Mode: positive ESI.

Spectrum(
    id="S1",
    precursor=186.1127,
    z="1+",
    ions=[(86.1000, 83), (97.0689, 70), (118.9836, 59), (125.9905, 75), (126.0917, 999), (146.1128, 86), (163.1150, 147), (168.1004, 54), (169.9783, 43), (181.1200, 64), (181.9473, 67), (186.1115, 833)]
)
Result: Ion C9H16NO3+, likely [M+H]+ of C9H15NO3; structure open. Eluted at 161 s.
Structure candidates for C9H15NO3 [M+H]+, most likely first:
- Bao gong teng A, CC(=O)OC1CC2NC1CCC2O (0.12)
- (6-hydroxy-8-azabicyclo[3.2.1]octan-2-yl) acetate, CC(=O)OC1CCC2NC1CC2O (0.06)
- other (0.82)
Peak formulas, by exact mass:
- m/z 126.0917 C7H12NO+
- m/z 186.1115 C9H16NO3+ (precursor)

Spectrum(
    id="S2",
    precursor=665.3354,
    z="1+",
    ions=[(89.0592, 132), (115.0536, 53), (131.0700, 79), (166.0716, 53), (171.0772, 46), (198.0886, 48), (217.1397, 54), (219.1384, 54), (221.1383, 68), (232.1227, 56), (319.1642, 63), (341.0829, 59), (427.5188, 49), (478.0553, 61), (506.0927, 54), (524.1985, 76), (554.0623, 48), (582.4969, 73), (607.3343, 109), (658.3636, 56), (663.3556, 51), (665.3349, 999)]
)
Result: Formula C37H41FN8O3 ([M+H]+), rings plus double bonds: 21. No structure assigned. Eluted at 238 s.
Peak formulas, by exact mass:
- m/z 115.0536 C9H7+
- m/z 131.0700 C6H11O3+
- m/z 166.0716 C6H8N5O+
- m/z 217.1397 C7H17N6O2+
- m/z 232.1227 C13H15FN3+
- m/z 665.3349 C37H42FN8O3+ (precursor)

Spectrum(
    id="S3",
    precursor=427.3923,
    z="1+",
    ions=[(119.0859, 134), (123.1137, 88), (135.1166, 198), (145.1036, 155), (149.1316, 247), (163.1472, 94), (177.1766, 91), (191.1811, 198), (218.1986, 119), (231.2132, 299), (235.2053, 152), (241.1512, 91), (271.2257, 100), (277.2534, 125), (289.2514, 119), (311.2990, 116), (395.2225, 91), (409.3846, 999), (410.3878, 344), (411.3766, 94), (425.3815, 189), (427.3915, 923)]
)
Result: Composition C30H51O+; not identified further. Class: Prenol lipids. Eluted at 515 s.
Structure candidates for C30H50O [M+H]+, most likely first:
- obtusifoliol, C=C(CCC(C)C1CCC2(C)C3=C(CCC12C)C1(C)CCC(O)C(C)C1CC3)C(C)C (0.10)
- Germanicol, CC1(C)C=C2C3CCC4C5(C)CCC(O)C(C)(C)C5CCC4(C)C3(C)CCC2(C)CC1 (0.03)
- C=C(C)CCCC(C)C1CCC2(C)C3=C(CCC12C)C1(C)CCC(O)C(C)(C)C1CC3 (0.03)
- other (0.84)
Peak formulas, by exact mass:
- m/z 119.0859 C9H11+
- m/z 135.1166 C10H15+
- m/z 149.1316 C11H17+
- m/z 163.1472 C12H19+
- m/z 235.2053 C16H27O+
- m/z 277.2534 C19H33O+
- m/z 289.2514 C20H33O+
- m/z 409.3846 C30H49+
- m/z 427.3915 C30H51O+ (precursor)

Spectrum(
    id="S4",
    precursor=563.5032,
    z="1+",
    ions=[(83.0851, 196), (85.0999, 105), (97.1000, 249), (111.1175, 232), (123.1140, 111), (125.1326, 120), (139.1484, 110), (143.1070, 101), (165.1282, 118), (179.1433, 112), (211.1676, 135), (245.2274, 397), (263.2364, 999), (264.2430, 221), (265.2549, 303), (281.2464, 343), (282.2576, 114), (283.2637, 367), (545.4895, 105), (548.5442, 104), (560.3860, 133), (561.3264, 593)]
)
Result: Composition C36H67O4+; not identified further. Eluted at 617 s.
Peak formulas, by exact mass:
- m/z 83.0851 C6H11+
- m/z 97.1000 C7H13+
- m/z 111.1175 C8H15+
- m/z 125.1326 C9H17+
- m/z 139.1484 C10H19+
- m/z 143.1070 C8H15O2+
- m/z 179.1433 C12H19O+
- m/z 211.1676 C13H23O2+
- m/z 245.2274 C18H29+
- m/z 263.2364 C18H31O+
- m/z 281.2464 C18H33O2+
- m/z 283.2637 C18H35O2+
- m/z 545.4895 C36H65O3+

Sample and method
Species: Homo sapiens
Mass spectrometer: maXis
Study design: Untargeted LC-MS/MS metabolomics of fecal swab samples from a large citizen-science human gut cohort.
Material: feces
Clinical group: unhealthy (not otherwise specified)
Extract: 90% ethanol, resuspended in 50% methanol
Project: AmericanGut3K dataset
